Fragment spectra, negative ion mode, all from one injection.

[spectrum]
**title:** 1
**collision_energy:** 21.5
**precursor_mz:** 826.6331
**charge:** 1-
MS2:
279.233(999) [C18H31O2-]
367.358(293) [C24H47O2-]
564.403(70) [C29H59NO7P-]
826.633(603) [C47H89NO8P- precursor]
Result: phosphatidylethanolamine; PE 18:2_24:0; C47H90NO8P; [M-H]-. RT = 22.5 min

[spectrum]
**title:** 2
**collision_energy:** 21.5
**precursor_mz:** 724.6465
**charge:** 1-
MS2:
265.218(25)
381.374(42) [C25H49O2-]
424.417(32)
436.416(34)
678.640(999) [C43H84NO4- (loss of CH2O2)]
Result: Composition C44H86NO6-; not identified further. Likely class: Sphingolipids. Estimated probability 1.00. RT = 22.8 min

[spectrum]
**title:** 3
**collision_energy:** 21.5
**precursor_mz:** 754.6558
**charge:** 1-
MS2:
141.907(20)
411.384(27)
417.316(27)
647.194(26)
708.523(31)
708.651(999) [C44H86NO5- (loss of CH2O2)]
Result: Composition C45H88NO7-; not identified further. Estimated probability 0.99. RT = 22.9 min

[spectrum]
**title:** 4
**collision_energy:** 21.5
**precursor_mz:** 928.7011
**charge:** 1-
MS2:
80.993(25)
126.994(22)
236.834(26)
279.233(626) [C18H31O2-]
304.066(29)
381.375(181)
606.461(38)
868.680(999) [C50H95NO8P- (loss of C2H4O2)]
880.124(32)
Result: phosphatidylcholine; PC 18:2_25:0; C51H98NO8P; [M+HCOO]-. Chain lengths come from the fragments; sn-positions and double-bond positions are open. RT = 22.9 min

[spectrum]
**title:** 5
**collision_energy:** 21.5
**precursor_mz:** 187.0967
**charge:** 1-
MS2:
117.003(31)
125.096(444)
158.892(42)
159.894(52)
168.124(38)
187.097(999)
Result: No annotation. RT = 23.2 min

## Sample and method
Source: Solanum lycopersicum
MS platform: Thermo Q Exactive Plus Orbitrap
Preparation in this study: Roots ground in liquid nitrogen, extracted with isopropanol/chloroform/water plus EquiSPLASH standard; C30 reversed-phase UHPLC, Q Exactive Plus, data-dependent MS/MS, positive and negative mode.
Run details: treatment: control (no waterlogging); strain: Moneymaker; material: roots; method: C30 reversed phase, negative mode; extract: isopropanol/chloroform/methanol lipid extraction
Project: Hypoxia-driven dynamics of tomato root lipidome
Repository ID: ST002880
